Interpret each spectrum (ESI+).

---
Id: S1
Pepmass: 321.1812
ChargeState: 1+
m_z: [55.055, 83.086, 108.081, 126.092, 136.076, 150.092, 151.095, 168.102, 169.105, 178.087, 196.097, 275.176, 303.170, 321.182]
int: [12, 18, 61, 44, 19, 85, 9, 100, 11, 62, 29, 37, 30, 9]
label: ["C4H7+", "C6H11+", "C7H10N+", "C7H12NO+ (C10H13NO3 lost)", "C8H10NO+ (C9H15NO3 lost)", "C9H12NO+ (C8H13NO3 lost)", null, "C9H14NO2+ (C8H11NO2 lost)", null, "C10H12NO2+ (C7H13NO2 lost)", "C10H14NO3+ (C7H11NO lost)", "C16H23N2O2+ (CH2O2 lost)", "C17H23N2O3+ (H2O lost)", "C17H25N2O4+ (precursor)"]
ID: The ion is C17H25N2O4+. (p = 1.00). RT 199 s.

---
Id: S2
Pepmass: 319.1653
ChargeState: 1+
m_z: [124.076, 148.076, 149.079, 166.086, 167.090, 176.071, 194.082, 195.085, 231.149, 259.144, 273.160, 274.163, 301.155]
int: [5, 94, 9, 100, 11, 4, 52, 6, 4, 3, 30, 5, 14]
label: ["C7H10NO+ (C10H13NO3 lost)", "C9H10NO+ (C8H13NO3 lost)", null, "C9H12NO2+ (C8H11NO2 lost)", null, null, "C10H12NO3+ (C7H11NO lost)", null, "C14H19N2O+ (C3H4O3 lost)", null, "C16H21N2O2+ (CH2O2 lost)", null, "C17H21N2O3+ (H2O lost)"]
ID: C17H23N2O4+; most likely C17H22N2O4 as [M+H]+. No structure assigned. (p = 0.96). RT 192 s.

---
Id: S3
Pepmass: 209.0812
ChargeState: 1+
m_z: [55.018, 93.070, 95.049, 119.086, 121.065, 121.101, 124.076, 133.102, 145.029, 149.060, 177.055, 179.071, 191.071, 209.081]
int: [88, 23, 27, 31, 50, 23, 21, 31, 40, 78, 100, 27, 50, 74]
label: ["C3H3O+ (C8H10O3 lost)", "C7H9+ (C4H4O4 lost)", "C6H7O+ (C5H6O3 lost)", "C9H11+ (C2H2O4 lost)", "C8H9O+ (C3H4O3 lost)", "C9H13+ (C2O4 lost)", null, null, "C9H5O2+ (C2H8O2 lost)", "C9H9O2+ (C2H4O2 lost)", "C10H9O3+ (CH4O lost)", "C10H11O3+ (CH2O lost)", "C11H11O3+ (H2O lost)", "C11H13O4+ (precursor)"]
ID: The ion is C11H13O4+. (p = 1.00). RT 181 s.

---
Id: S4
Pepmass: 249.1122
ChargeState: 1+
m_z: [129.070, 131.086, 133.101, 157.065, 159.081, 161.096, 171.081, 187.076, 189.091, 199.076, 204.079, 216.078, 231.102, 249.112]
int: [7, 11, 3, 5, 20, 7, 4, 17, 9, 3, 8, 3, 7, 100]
label: ["C10H9+ (C4H8O4 lost)", "C10H11+ (C4H6O4 lost)", "C10H13+ (C4H4O4 lost)", "C11H9O+ (C3H8O3 lost)", "C11H11O+ (C3H6O3 lost)", "C11H13O+ (C3H4O3 lost)", "C12H11O+ (C2H6O3 lost)", "C12H11O2+ (C2H6O2 lost)", "C12H13O2+ (C2H4O2 lost)", "C13H11O2+ (CH6O2 lost)", "C12H12O3+•", "C13H12O3+•", "C14H15O3+ (H2O lost)", "C14H17O4+ (precursor)"]
ID: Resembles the [M+H-H2O]+ spectrum of 1-[3-hydroxy-2-(2-hydroxypropan-2-yl)-2,3-dihydro-1-benzofuran-5-yl]ethanone (CC(=O)c1ccc2c(c1)C(O)C(C(C)(C)O)O2, m/z 219.1016); the precursor differs by +CH2O. That gives C14H17O4+. Treat the relationship as a lead only. RT 188 s.

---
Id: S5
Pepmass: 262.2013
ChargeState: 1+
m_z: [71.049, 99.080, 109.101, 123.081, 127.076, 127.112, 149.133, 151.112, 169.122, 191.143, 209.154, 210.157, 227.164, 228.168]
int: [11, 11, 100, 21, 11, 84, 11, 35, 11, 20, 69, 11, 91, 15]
label: ["C4H7O+ (C9H21NO3 lost)", "C6H11O+ (C7H17NO3 lost)", "C8H13+ (C5H15NO4 lost)", "C8H11O+ (C5H17NO3 lost)", "C7H11O2+ (C6H17NO2 lost)", "C8H15O+ (C5H13NO3 lost)", "C11H17+ (C2H11NO4 lost)", "C10H15O+ (C3H13NO3 lost)", "C10H17O2+ (C3H11NO2 lost)", "C13H19O+ (H9NO3 lost)", "C13H21O2+ (2 H2O + NH3 lost)", null, "C13H23O3+ (H2O + NH3 lost)", null]
ID: C13H28NO4+; most likely C13H24O4 as [M+NH4]+. No structure assigned. (p = 0.99). RT 168 s.
Candidates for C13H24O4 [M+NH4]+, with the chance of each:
- CC(=O)CCC(O)C1(C)CCC(C(C)(C)O)O1, p=11%
- something else, p=89%

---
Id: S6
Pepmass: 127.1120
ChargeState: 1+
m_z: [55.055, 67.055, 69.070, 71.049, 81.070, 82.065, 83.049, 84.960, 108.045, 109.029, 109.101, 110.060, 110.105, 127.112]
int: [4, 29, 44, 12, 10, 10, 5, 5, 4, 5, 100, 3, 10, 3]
label: [null, "C5H7+ (C3H8O lost)", "C5H9+ (C3H6O lost)", "C4H7O+ (C4H8 lost)", "C6H9+ (C2H6O lost)", null, "C5H7O+ (C3H8 lost)", null, null, null, "C8H13+ (H2O lost)", null, null, "C8H15O+ (precursor)"]
ID: The ion is C8H15O+. (p = 1.00). RT 171 s.
Candidates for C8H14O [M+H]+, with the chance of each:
- sulcatone, CC(=O)CCC=C(C)C, p=17%
- 5-Octen-2-one, CCC=CCCC(C)=O, p=5%
- 5-Methyl-5-hepten-2-one, CC=C(C)CCC(C)=O, p=5%
- something else, p=73%

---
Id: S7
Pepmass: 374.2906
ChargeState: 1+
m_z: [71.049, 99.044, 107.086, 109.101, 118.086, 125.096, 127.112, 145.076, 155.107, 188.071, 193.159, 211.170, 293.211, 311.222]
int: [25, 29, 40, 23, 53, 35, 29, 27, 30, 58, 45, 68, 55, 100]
label: ["C4H7O+", "C5H7O2+", "C8H11+", "C8H13+", null, "C8H13O+", "C8H15O+", null, "C9H15O2+", null, "C13H21O+ (C7H19NO4 lost)", "C13H23O2+ (C7H17NO3 lost)", "C18H29O3+ (C2H11NO2 lost)", "C18H31O4+ (C2H9NO lost)"]
ID: The ion is C20H40NO5+. (p = 0.93). RT 208 s.

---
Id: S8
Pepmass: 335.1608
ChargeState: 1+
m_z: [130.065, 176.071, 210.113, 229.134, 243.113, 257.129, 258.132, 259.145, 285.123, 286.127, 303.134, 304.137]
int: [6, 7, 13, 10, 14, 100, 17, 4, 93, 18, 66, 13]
label: ["C9H8N+", "C10H10NO2+ (C7H13NO3 lost)", "C11H16NO3+ (C6H7NO2 lost)", "C14H17N2O+ (C3H6O4 lost)", "C14H15N2O2+ (C3H8O3 lost)", "C15H17N2O2+ (C2H6O3 lost)", null, null, "C16H17N2O3+ (CH6O2 lost)", null, "C16H19N2O4+ (CH4O lost)", null]
ID: C17H23N2O5+; most likely C17H22N2O5 as [M+H]+. No structure assigned. (p = 0.99). RT 195 s.

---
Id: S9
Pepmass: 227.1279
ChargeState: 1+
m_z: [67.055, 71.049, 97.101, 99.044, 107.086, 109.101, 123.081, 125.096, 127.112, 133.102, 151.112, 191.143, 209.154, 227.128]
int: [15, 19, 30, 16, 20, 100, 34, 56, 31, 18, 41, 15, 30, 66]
label: ["C5H7+ (C7H12O4 lost)", "C4H7O+ (C8H12O3 lost)", "C7H13+ (C5H6O4 lost)", "C5H7O2+ (C7H12O2 lost)", "C8H11+ (C4H8O4 lost)", "C8H13+ (C4H6O4 lost)", "C8H11O+ (C4H8O3 lost)", "C8H13O+ (C4H6O3 lost)", "C8H15O+ (C4H4O3 lost)", "C10H13+ (C2H6O4 lost)", "C10H15O+ (C2H4O3 lost)", null, null, "C12H19O4+ (precursor)"]
ID: The ion is C12H19O4+. (p = 1.00). RT 175 s.

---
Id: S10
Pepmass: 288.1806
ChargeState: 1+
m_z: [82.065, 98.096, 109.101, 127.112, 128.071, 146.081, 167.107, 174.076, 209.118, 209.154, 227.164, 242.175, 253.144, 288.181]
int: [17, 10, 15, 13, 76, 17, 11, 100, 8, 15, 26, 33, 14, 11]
label: ["C5H8N+", "C6H12N+ (C8H14O5 lost)", "C8H13+ (C6H13NO5 lost)", "C8H15O+ (C6H11NO4 lost)", "C6H10NO2+ (C8H16O3 lost)", "C6H12NO3+ (C8H14O2 lost)", "C10H15O2+ (C4H11NO3 lost)", "C7H12NO4+ (C7H14O lost)", "C12H17O3+ (C2H9NO2 lost)", "C13H21O2+ (CH5NO3 lost)", "C13H23O3+ (CH3NO2 lost)", "C13H24NO3+ (CH2O2 lost)", "C14H21O4+ (H2O + NH3 lost)", "C14H26NO5+ (precursor)"]
ID: C14H26NO5+; most likely C14H25NO5 as [M+H]+. No structure assigned. Likely class: Carboxylic acids and derivatives. (p = 0.96). RT 176 s.

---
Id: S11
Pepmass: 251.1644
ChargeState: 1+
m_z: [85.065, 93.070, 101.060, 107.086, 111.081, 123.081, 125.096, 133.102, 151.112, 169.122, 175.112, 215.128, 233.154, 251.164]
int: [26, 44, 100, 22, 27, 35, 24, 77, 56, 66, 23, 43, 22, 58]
label: ["C5H9O+ (C10H14O2 lost)", "C7H9+ (C8H14O3 lost)", "C5H9O2+ (C10H14O lost)", "C8H11+ (C7H12O3 lost)", "C7H11O+ (C8H12O2 lost)", "C8H11O+ (C7H12O2 lost)", "C8H13O+ (C7H10O2 lost)", "C10H13+ (C5H10O3 lost)", "C10H15O+ (C5H8O2 lost)", "C10H17O2+ (C5H6O lost)", "C12H15O+ (C3H8O2 lost)", null, "C15H21O2+ (H2O lost)", "C15H23O3+ (precursor)"]
ID: The ion is C15H23O3+. (p = 1.00). RT 177 s.

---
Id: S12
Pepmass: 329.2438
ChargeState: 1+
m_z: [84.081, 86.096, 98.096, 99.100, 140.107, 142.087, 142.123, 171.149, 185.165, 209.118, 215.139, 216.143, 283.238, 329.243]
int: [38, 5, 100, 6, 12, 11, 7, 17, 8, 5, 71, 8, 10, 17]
label: ["C5H10N+", "C5H12N+", "C6H12N+", null, "C8H14NO+ (C9H19NO3 lost)", "C7H12NO2+ (C10H21NO2 lost)", "C8H16NO+ (C9H17NO3 lost)", "C9H19N2O+ (C8H14O3 lost)", "C10H21N2O+ (C7H12O3 lost)", null, "C10H19N2O3+ (C7H14O lost)", null, "C16H31N2O2+ (CH2O2 lost)", "C17H33N2O4+ (precursor)"]
ID: Tentative composition C17H33N2O4+. (p = 0.54). RT 173 s.

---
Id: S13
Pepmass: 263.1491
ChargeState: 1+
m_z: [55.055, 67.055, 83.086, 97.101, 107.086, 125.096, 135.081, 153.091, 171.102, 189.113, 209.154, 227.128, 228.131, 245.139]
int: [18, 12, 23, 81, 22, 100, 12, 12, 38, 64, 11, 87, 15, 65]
label: ["C4H7+", "C5H7+ (C7H16O6 lost)", "C6H11+ (C6H12O6 lost)", "C7H13+ (C5H10O6 lost)", "C8H11+ (C4H12O6 lost)", "C8H13O+ (C4H10O5 lost)", "C9H11O+ (C3H12O5 lost)", "C9H13O2+ (C3H10O4 lost)", "C9H15O3+ (C3H8O3 lost)", "C9H17O4+ (C3H6O2 lost)", null, "C12H19O4+ (2 H2O lost)", null, "C12H21O5+ (H2O lost)"]
ID: Tentative: MG 9:1;O2 (C12H22O6, [M+H]+). Only the carbons, unsaturation and extra oxygens of the chain are known. RT 176 s.

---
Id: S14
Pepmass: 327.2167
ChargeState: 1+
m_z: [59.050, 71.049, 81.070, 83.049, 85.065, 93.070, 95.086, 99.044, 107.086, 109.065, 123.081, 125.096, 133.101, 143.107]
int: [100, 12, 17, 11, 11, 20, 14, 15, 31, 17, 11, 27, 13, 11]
label: ["C3H7O+", "C4H7O+", "C6H9+", "C5H7O+", "C5H9O+", "C7H9+", "C7H11+", "C5H7O2+", "C8H11+", "C7H9O+", "C8H11O+", "C8H13O+", "C10H13+ (C8H18O5 lost)", "C8H15O2+ (C10H16O3 lost)"]
ID: C18H31O5+; most likely C18H30O5 as [M+H]+. No structure assigned. (p = 0.85). RT 189 s.

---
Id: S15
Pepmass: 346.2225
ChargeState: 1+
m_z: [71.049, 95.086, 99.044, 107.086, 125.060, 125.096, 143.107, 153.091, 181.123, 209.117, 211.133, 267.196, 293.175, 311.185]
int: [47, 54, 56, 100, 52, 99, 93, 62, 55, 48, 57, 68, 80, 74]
label: ["C4H7O+", "C7H11+", "C5H7O2+", "C8H11+", "C7H9O2+", "C8H13O+", "C8H15O2+", "C9H13O2+ (C8H19NO4 lost)", "C11H17O2+ (C6H15NO4 lost)", null, "C12H19O3+ (C5H13NO3 lost)", "C16H27O3+ (CH5NO3 lost)", "C17H25O4+ (2 H2O + NH3 lost)", "C17H27O5+ (H2O + NH3 lost)"]
ID: C17H32NO6+; most likely C17H28O6 as [M+NH4]+. No structure assigned. (p = 0.93). RT 184 s.

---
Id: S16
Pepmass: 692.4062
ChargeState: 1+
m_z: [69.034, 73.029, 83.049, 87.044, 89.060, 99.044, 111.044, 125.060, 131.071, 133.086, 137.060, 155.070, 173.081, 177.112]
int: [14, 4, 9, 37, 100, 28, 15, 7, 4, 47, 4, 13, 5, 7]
label: ["C4H5O+", "C3H5O2+", "C5H7O+", "C4H7O2+", "C4H9O2+", "C5H7O2+", "C6H7O2+", "C7H9O2+", "C6H11O3+", "C6H13O3+", "C8H9O2+", "C8H11O3+", "C8H13O4+", "C8H17O4+"]
ID: C30H62NO16+; most likely C30H58O16 as [M+NH4]+. No structure assigned. (p = 0.97). RT 169 s.

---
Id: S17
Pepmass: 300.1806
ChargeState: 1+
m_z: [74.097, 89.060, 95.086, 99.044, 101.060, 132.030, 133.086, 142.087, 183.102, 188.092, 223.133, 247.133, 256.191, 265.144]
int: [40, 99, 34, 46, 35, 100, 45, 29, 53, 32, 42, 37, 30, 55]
label: [null, "C4H9O2+", "C7H11+", "C5H7O2+", "C5H9O2+ (C10H17NO3 lost)", null, "C6H13O3+ (C9H13NO2 lost)", null, "C10H15O3+ (C5H11NO2 lost)", "C8H14NO4+ (C7H12O lost)", "C13H19O3+ (C2H7NO2 lost)", "C15H19O3+ (2 H2O + NH3 lost)", "C14H26NO3+ (CO2 lost)", "C15H21O4+ (H2O + NH3 lost)"]
ID: The ion is C15H26NO5+. (p = 1.00). RT 198 s.

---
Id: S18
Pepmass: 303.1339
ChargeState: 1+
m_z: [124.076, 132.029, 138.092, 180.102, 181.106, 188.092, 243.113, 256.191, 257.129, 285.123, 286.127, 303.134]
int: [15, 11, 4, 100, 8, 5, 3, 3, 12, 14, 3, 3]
label: ["C7H10NO+ (C9H9NO3 lost)", "C4H6NO4+ (C12H13N lost)", "C8H12NO+ (C8H7NO3 lost)", "C10H14NO2+ (C6H5NO2 lost)", null, "C8H14NO4+ (C8H5N lost)", null, null, "C15H17N2O2+ (CH2O2 lost)", "C16H17N2O3+ (H2O lost)", null, "C16H19N2O4+ (precursor)"]
ID: The ion is C16H19N2O4+. (p = 0.99). RT 197 s.

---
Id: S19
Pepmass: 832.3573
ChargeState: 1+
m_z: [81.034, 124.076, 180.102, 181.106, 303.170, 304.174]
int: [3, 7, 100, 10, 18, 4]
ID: Unassigned. RT 204 s.

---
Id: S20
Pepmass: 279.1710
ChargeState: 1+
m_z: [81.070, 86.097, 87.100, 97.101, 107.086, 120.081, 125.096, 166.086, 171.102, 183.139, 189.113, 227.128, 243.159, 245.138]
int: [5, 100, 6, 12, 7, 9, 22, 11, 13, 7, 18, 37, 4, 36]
label: ["C6H9+ (C9H14N2O3 lost)", "C5H12N+ (C10H11NO3 lost)", null, "C7H13+ (C8H10N2O3 lost)", "C8H11+ (C7H12N2O3 lost)", "C8H10N+ (C7H13NO3 lost)", "C8H13O+ (C7H10N2O2 lost)", "C9H12NO2+ (C6H11NO lost)", "C9H15O3+ (C6H8N2 lost)", "C11H19O2+ (C4H4N2O lost)", null, null, null, null]
ID: C15H23N2O3+; most likely C15H22N2O3 as [M+H]+. No structure assigned. Likely class: Carboxylic acids and derivatives. (p = 0.95). RT 179 s.
Candidates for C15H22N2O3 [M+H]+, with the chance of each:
- H-Leu-Phe-OH, CC(C)CC(N)C(=O)NC(Cc1ccccc1)C(=O)O, p=6%
- H-Ile-Phe, CCC(C)C(N)C(=O)NC(Cc1ccccc1)C(=O)O, p=4%
- something else, p=90%

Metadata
Organism: Homo sapiens
MS platform: Q Exactive
Study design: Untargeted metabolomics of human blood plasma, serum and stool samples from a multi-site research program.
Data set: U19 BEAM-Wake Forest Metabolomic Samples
